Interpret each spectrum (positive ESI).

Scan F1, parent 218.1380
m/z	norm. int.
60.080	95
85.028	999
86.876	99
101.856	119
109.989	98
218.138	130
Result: The ion is C10H20NO4+. Observed at 5.1 min. Collision energy 35.
Annotated peaks: 60.080 C3H10N+ loss of C7H10O4 | 85.028 C4H5O2+ loss of C6H15NO2 | 218.138 C10H20NO4+ precursor

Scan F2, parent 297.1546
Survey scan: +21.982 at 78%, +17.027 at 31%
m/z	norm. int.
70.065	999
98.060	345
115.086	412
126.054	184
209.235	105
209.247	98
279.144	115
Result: C13H21N4O4+; most likely C13H20N4O4 as [M+H]+. No structure assigned. Observed at 5.1 min. Collision energy 35.
Ranked candidates for C13H20N4O4 [M+H]+: NC(=O)C1CCCN1C(=O)CNC(=O)C1CCCN1C=O (in silico) 13% | CC(NC(=O)C1CCC(=O)N1)C(=O)N1CCCC1C(N)=O 4% | something else 83%
Annotated peaks: 70.065 C4H8N+ | 98.060 C5H8NO+ loss of C8H13N3O3 | 115.086 C5H11N2O+ loss of C8H10N2O3 | 126.054 C6H8NO2+ loss of C7H13N3O2 | 279.144 C13H19N4O3+ loss of H2O

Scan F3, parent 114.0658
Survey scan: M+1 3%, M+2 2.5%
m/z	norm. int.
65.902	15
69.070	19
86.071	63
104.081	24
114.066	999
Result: The ion is C4H8N3O+. May be an in-source fragment. Observed at 5.1 min. Collision energy 35.
Annotated peaks: 86.071 C3H8N3+ loss of CO | 114.066 C4H8N3O+ precursor

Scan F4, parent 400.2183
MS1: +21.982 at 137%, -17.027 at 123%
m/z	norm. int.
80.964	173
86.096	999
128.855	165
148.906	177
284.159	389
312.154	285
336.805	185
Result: Not annotated. Observed at 5.1 min. Collision energy 35.

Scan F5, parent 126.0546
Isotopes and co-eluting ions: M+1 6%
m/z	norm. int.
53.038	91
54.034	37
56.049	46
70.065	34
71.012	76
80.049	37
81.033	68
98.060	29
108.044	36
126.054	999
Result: The ion is C6H8NO2+. Observed at 5.1 min. Collision energy 35.
Annotated peaks: 53.038 C4H5+ loss of C2H3NO2 | 54.034 C3H4N+ loss of C3H4O2 | 56.049 C3H6N+ loss of C3H2O2 | 70.065 C4H8N+ loss of C2O2 | 71.012 C3H3O2+ loss of C3H5N | 80.049 C5H6N+ loss of CH2O2 | 81.033 C5H5O+ loss of CH3NO | 98.060 C5H8NO+ loss of CO | 108.044 C6H6NO+ loss of H2O | 126.054 C6H8NO2+ precursor

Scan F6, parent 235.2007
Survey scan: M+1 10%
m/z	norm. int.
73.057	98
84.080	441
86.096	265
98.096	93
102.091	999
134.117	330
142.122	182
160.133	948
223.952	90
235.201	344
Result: The ion is C11H27N2O3+. Observed at 5.1 min. Collision energy 35.
Annotated peaks: 84.080 C5H10N+ loss of C6H17NO3 | 86.096 C5H12N+ loss of C6H15NO3 | 98.096 C6H12N+ loss of C5H15NO3 | 102.091 C5H12NO+ loss of C6H15NO2 | 134.117 C6H16NO2+ loss of C5H11NO | 142.122 C8H16NO+ loss of C3H11NO2 | 160.133 C8H18NO2+ loss of C3H9NO | 235.201 C11H27N2O3+ precursor

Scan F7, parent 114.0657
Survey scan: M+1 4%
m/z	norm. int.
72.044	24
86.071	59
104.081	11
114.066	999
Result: The ion is C4H8N3O+. May be an in-source fragment. Observed at 5.2 min. Collision energy 35.
Annotated peaks: 72.044 C3H6NO+ loss of CH2N2 | 86.071 C3H8N3+ loss of CO | 114.066 C4H8N3O+ precursor

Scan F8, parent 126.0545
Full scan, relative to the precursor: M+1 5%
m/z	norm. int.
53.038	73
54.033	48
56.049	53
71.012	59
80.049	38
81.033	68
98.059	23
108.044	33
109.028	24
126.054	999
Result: The ion is C6H8NO2+. Observed at 5.2 min. Collision energy 35.
Annotated peaks: 53.038 C4H5+ loss of C2H3NO2 | 54.033 C3H4N+ loss of C3H4O2 | 56.049 C3H6N+ loss of C3H2O2 | 71.012 C3H3O2+ loss of C3H5N | 80.049 C5H6N+ loss of CH2O2 | 81.033 C5H5O+ loss of CH3NO | 98.059 C5H8NO+ loss of CO | 108.044 C6H6NO+ loss of H2O | 109.028 C6H5O2+ loss of NH3 | 126.054 C6H8NO2+ precursor

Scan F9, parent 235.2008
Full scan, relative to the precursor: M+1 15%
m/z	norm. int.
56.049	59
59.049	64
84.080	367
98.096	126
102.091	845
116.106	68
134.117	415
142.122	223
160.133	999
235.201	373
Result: The ion is C11H27N2O3+. Observed at 5.2 min. Collision energy 35.
Annotated peaks: 56.049 C3H6N+ loss of C8H21NO3 | 59.049 C3H7O+ loss of C8H20N2O2 | 84.080 C5H10N+ loss of C6H17NO3 | 98.096 C6H12N+ loss of C5H15NO3 | 102.091 C5H12NO+ loss of C6H15NO2 | 116.106 C6H14NO+ loss of C5H13NO2 | 134.117 C6H16NO2+ loss of C5H11NO | 142.122 C8H16NO+ loss of C3H11NO2 | 160.133 C8H18NO2+ loss of C3H9NO | 235.201 C11H27N2O3+ precursor

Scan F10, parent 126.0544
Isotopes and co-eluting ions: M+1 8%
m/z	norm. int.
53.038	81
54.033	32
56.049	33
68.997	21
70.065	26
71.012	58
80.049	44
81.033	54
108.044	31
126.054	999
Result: The ion is C6H8NO2+. Observed at 5.2 min. Collision energy 35.
Annotated peaks: 53.038 C4H5+ loss of C2H3NO2 | 54.033 C3H4N+ loss of C3H4O2 | 56.049 C3H6N+ loss of C3H2O2 | 68.997 C3HO2+ loss of C3H7N | 70.065 C4H8N+ loss of C2O2 | 71.012 C3H3O2+ loss of C3H5N | 80.049 C5H6N+ loss of CH2O2 | 81.033 C5H5O+ loss of CH3NO | 108.044 C6H6NO+ loss of H2O | 126.054 C6H8NO2+ precursor

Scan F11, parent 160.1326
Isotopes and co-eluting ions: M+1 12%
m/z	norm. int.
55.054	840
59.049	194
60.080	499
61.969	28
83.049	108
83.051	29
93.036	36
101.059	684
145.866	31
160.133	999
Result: The ion is C8H18NO2+. May be an in-source fragment. Observed at 5.2 min. Collision energy 35.
Annotated peaks: 55.054 C4H7+ loss of C4H11NO2 | 59.049 C3H7O+ loss of C5H11NO | 60.080 C3H10N+ loss of C5H8O2 | 83.049 C5H7O+ loss of C3H11NO | 101.059 C5H9O2+ loss of C3H9N | 160.133 C8H18NO2+ precursor

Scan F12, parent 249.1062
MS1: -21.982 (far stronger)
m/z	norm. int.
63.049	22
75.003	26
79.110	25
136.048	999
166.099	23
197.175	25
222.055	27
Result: The ion is C8H14N6NaO2+. Another ion of the same compound would help confirm this. Observed at 5.2 min. Collision energy 35.
Annotated peaks: 136.048 C4H7N3NaO+ loss of C4H7N3O

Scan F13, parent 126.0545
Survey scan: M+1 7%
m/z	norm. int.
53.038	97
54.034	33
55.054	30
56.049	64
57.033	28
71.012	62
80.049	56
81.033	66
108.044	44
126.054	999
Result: The ion is C6H8NO2+. Observed at 5.3 min. Collision energy 35.
Annotated peaks: 53.038 C4H5+ loss of C2H3NO2 | 54.034 C3H4N+ loss of C3H4O2 | 55.054 C4H7+ loss of C2HNO2 | 56.049 C3H6N+ loss of C3H2O2 | 57.033 C3H5O+ loss of C3H3NO | 71.012 C3H3O2+ loss of C3H5N | 80.049 C5H6N+ loss of CH2O2 | 81.033 C5H5O+ loss of CH3NO | 108.044 C6H6NO+ loss of H2O | 126.054 C6H8NO2+ precursor

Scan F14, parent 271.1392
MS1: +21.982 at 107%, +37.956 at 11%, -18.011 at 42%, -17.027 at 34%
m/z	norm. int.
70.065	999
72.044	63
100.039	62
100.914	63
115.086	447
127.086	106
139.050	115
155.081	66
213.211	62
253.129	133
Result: C11H19N4O4+; most likely C11H18N4O4 as [M+H]+. No structure assigned. Observed at 5.3 min. Collision energy 35.
Ranked candidates for C11H18N4O4 [M+H]+: CC(=O)NCC(=O)NCC(=O)N1CCCC1C(N)=O (in silico) 19% | something else 81%
Annotated peaks: 70.065 C4H8N+ | 72.044 C3H6NO+ loss of C8H13N3O3 | 100.039 C4H6NO2+ loss of C7H13N3O2 | 115.086 C5H11N2O+ loss of C6H8N2O3 | 127.086 C6H11N2O+ loss of C5H8N2O3 | 139.050 C6H7N2O2+ loss of C5H12N2O2 | 155.081 C7H11N2O2+ loss of C4H8N2O2 | 253.129 C11H17N4O3+ loss of H2O

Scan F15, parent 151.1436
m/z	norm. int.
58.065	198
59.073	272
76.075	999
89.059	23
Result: The ion is C6H19N2O2+. Likely class: Organonitrogen compounds. Observed at 5.3 min. Collision energy 35.
Annotated peaks: 58.065 C3H8N+ loss of C3H11NO2 | 76.075 C3H10NO+ loss of C3H9NO

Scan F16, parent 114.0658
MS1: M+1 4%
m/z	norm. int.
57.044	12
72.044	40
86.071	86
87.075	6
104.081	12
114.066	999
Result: The ion is C4H8N3O+. May be an in-source fragment. Observed at 5.3 min. Collision energy 35.
Annotated peaks: 57.044 C2H5N2+ loss of C2H3NO | 72.044 C3H6NO+ loss of CH2N2 | 86.071 C3H8N3+ loss of CO | 114.066 C4H8N3O+ precursor

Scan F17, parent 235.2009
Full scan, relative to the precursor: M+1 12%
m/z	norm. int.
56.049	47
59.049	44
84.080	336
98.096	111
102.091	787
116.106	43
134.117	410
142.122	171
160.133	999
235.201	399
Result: The ion is C11H27N2O3+. Observed at 5.3 min. Collision energy 35.
Annotated peaks: 56.049 C3H6N+ loss of C8H21NO3 | 59.049 C3H7O+ loss of C8H20N2O2 | 84.080 C5H10N+ loss of C6H17NO3 | 98.096 C6H12N+ loss of C5H15NO3 | 102.091 C5H12NO+ loss of C6H15NO2 | 116.106 C6H14NO+ loss of C5H13NO2 | 134.117 C6H16NO2+ loss of C5H11NO | 142.122 C8H16NO+ loss of C3H11NO2 | 160.133 C8H18NO2+ loss of C3H9NO | 235.201 C11H27N2O3+ precursor

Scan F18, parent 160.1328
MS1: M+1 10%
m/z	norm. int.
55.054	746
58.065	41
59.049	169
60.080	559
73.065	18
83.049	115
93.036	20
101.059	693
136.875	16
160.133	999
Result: The ion is C8H18NO2+. May be an in-source fragment. Observed at 5.3 min. Collision energy 35.
Annotated peaks: 55.054 C4H7+ loss of C4H11NO2 | 58.065 C3H8N+ loss of C5H10O2 | 59.049 C3H7O+ loss of C5H11NO | 60.080 C3H10N+ loss of C5H8O2 | 83.049 C5H7O+ loss of C3H11NO | 101.059 C5H9O2+ loss of C3H9N | 160.133 C8H18NO2+ precursor

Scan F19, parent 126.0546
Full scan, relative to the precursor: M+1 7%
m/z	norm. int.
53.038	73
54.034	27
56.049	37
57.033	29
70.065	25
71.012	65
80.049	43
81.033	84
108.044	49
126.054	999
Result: C6H8NO2+; most likely C6H7NO2 as [M+H]+. No structure assigned. Observed at 5.3 min. Collision energy 35.
Ranked candidates for C6H7NO2 [M+H]+: 2-methyl-4H-1,4-oxazepin-5-one, CC1=CNC(=O)C=CO1 6% | Cc1occc(=O)c1N (in silico) 4% | Cc1c(N)occc1=O (in silico) 3% | something else 87%
Annotated peaks: 53.038 C4H5+ loss of C2H3NO2 | 54.034 C3H4N+ loss of C3H4O2 | 56.049 C3H6N+ loss of C3H2O2 | 57.033 C3H5O+ loss of C3H3NO | 70.065 C4H8N+ loss of C2O2 | 71.012 C3H3O2+ loss of C3H5N | 80.049 C5H6N+ loss of CH2O2 | 81.033 C5H5O+ loss of CH3NO | 108.044 C6H6NO+ loss of H2O | 126.054 C6H8NO2+ precursor

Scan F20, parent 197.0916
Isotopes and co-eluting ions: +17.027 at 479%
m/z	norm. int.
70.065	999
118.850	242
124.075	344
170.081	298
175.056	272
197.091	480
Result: The ion is C9H13N2O3+. Observed at 5.3 min. Collision energy 35.
Annotated peaks: 70.065 C4H8N+ loss of C5H5NO3 | 124.075 C7H10NO+ loss of C2H3NO2 | 170.081 C8H12NO3+ loss of HCN | 197.091 C9H13N2O3+ precursor

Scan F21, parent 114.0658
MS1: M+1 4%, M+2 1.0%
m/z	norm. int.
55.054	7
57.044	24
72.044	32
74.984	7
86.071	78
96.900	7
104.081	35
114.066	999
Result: The ion is C4H8N3O+. Observed at 5.3 min. Collision energy 35.
Ranked candidates: Creatinine, Cn1cc(O)nc1N as [M+H]+ 14% | Creatine, CN(CC(=O)O)C(=N)N as [M+H-H2O]+ 12% | something else 74%
Annotated peaks: 57.044 C2H5N2+ loss of C2H3NO | 72.044 C3H6NO+ loss of CH2N2 | 86.071 C3H8N3+ loss of CO | 114.066 C4H8N3O+ precursor

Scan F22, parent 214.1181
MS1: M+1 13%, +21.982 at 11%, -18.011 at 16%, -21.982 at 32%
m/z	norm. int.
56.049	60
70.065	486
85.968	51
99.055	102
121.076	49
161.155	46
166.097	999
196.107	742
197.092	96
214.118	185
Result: C9H16N3O3+; most likely C9H15N3O3 as [M+H]+. No structure assigned. Observed at 5.4 min. Collision energy 35.
Annotated peaks: 56.049 C3H6N+ loss of C6H10N2O3 | 70.065 C4H8N+ loss of C5H8N2O3 | 99.055 C4H7N2O+ loss of C5H9NO2 | 121.076 C7H9N2+ loss of C2H7NO3 | 166.097 C8H12N3O+ loss of CH4O2 | 196.107 C9H14N3O2+ loss of H2O | 197.092 C9H13N2O3+ loss of NH3 | 214.118 C9H16N3O3+ precursor

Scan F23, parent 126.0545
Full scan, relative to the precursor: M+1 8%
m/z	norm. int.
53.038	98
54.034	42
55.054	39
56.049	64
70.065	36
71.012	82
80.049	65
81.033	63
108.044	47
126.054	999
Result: C6H8NO2+; most likely C6H7NO2 as [M+H]+. No structure assigned. Observed at 5.4 min. Collision energy 35.
Ranked candidates for C6H7NO2 [M+H]+: 2-methyl-4H-1,4-oxazepin-5-one, CC1=CNC(=O)C=CO1 6% | Cc1occc(=O)c1N (in silico) 4% | Cc1c(N)occc1=O (in silico) 3% | something else 87%
Annotated peaks: 53.038 C4H5+ loss of C2H3NO2 | 54.034 C3H4N+ loss of C3H4O2 | 55.054 C4H7+ loss of C2HNO2 | 56.049 C3H6N+ loss of C3H2O2 | 70.065 C4H8N+ loss of C2O2 | 71.012 C3H3O2+ loss of C3H5N | 80.049 C5H6N+ loss of CH2O2 | 81.033 C5H5O+ loss of CH3NO | 108.044 C6H6NO+ loss of H2O | 126.054 C6H8NO2+ precursor

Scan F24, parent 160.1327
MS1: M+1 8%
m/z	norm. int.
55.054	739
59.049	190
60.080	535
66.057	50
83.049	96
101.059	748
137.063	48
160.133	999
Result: The ion is C8H18NO2+. May be an in-source fragment. Observed at 5.4 min. Collision energy 35.
Annotated peaks: 55.054 C4H7+ loss of C4H11NO2 | 59.049 C3H7O+ loss of C5H11NO | 60.080 C3H10N+ loss of C5H8O2 | 83.049 C5H7O+ loss of C3H11NO | 101.059 C5H9O2+ loss of C3H9N | 160.133 C8H18NO2+ precursor

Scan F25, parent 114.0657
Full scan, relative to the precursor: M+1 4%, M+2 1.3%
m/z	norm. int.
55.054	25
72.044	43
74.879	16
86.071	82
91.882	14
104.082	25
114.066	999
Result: The ion is C4H8N3O+. Observed at 5.4 min. Collision energy 35.
Ranked candidates: Creatinine, Cn1cc(O)nc1N as [M+H]+ 14% | Creatine, CN(CC(=O)O)C(=N)N as [M+H-H2O]+ 12% | something else 74%
Annotated peaks: 72.044 C3H6NO+ loss of CH2N2 | 86.071 C3H8N3+ loss of CO | 114.066 C4H8N3O+ precursor

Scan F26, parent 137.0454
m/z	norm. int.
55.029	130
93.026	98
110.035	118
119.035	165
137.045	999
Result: C5H5N4O+; most likely C5H4N4O as [M+H]+. No structure assigned. Observed at 5.4 min. Collision energy 35.
Ranked candidates for C5H4N4O [M+H]+: Allopurinol, Oc1ncnc2n[nH]cc12 48% | Hypoxanthine, Oc1ncnc2nc[nH]c12 12% | 1H-imidazo[4,5-d][1,2,6]oxadiazepine, C1=NOC=Nc2nc[nH]c21 11% | something else 29%
Annotated peaks: 55.029 C2H3N2+ loss of C3H2N2O | 110.035 C4H4N3O+ loss of HCN | 119.035 C5H3N4+ loss of H2O | 137.045 C5H5N4O+ precursor

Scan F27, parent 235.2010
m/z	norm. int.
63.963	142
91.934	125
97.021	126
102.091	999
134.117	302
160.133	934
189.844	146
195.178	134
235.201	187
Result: C11H27N2O3+; most likely C11H26N2O3 as [M+H]+. No structure assigned. Likely class: Organonitrogen compounds. Observed at 5.4 min. Collision energy 35.
Ranked candidates for C11H26N2O3 [M+H]+: 1-[2-[bis(2-hydroxypropyl)amino]ethylamino]propan-2-ol, CC(O)CNCCN(CC(C)O)CC(C)O 21% | something else 79%
Annotated peaks: 102.091 C5H12NO+ loss of C6H15NO2 | 134.117 C6H16NO2+ loss of C5H11NO | 160.133 C8H18NO2+ loss of C3H9NO | 235.201 C11H27N2O3+ precursor

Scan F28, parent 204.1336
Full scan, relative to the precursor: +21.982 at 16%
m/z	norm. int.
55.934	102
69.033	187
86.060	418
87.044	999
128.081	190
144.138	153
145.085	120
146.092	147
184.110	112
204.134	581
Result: C8H18N3O3+; most likely C8H17N3O3 as [M+H]+. No structure assigned. Observed at 5.4 min. Collision energy 35.
Ranked candidates for C8H17N3O3 [M+H]+: NC(N)=NCCCC(=O)OCCCO (in silico) 15% | something else 85%
Annotated peaks: 69.033 C4H5O+ loss of C4H13N3O2 | 86.060 C4H8NO+ loss of C4H10N2O2 | 87.044 C4H7O2+ loss of C4H11N3O | 128.081 C5H10N3O+ loss of C3H8O2 | 145.085 C7H13O3+ loss of CH5N3 | 146.092 C5H12N3O2+ loss of C3H6O | 204.134 C8H18N3O3+ precursor

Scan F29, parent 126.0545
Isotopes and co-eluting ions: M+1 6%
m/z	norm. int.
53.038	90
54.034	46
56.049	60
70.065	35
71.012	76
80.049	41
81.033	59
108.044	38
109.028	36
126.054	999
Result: C6H8NO2+; most likely C6H7NO2 as [M+H]+. No structure assigned. Observed at 5.4 min. Collision energy 35.
Ranked candidates for C6H7NO2 [M+H]+: 2-methyl-4H-1,4-oxazepin-5-one, CC1=CNC(=O)C=CO1 6% | Cc1occc(=O)c1N (in silico) 4% | Cc1c(N)occc1=O (in silico) 3% | something else 87%
Annotated peaks: 53.038 C4H5+ loss of C2H3NO2 | 54.034 C3H4N+ loss of C3H4O2 | 56.049 C3H6N+ loss of C3H2O2 | 70.065 C4H8N+ loss of C2O2 | 71.012 C3H3O2+ loss of C3H5N | 80.049 C5H6N+ loss of CH2O2 | 81.033 C5H5O+ loss of CH3NO | 108.044 C6H6NO+ loss of H2O | 109.028 C6H5O2+ loss of NH3 | 126.054 C6H8NO2+ precursor

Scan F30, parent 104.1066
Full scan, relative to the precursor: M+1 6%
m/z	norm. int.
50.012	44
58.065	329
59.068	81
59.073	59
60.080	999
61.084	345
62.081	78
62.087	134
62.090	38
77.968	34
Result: C5H14NO, seen as [M]+; assigned to Choline, C[N+](C)(C)CCO. Likely class: Organonitrogen compounds. Observed at 5.4 min. Collision energy 35.
Ranked candidates for C5H14NO [M]+: Choline, C[N+](C)(C)CCO 94% | something else 6%
Annotated peaks: 58.065 C3H8N+ dimethyliminium | 60.080 C3H10N+ protonated trimethylamine

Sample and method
Source: Homo sapiens
Acquired on: Obitrap ID-X Tribrid
Run details: method: HILIC, positive ESI, metabolomics; time: 2-10 days (fresh, pre-placement); decomposition stage: Fresh; material: tibial bone; clinical group: deceased body donor
Data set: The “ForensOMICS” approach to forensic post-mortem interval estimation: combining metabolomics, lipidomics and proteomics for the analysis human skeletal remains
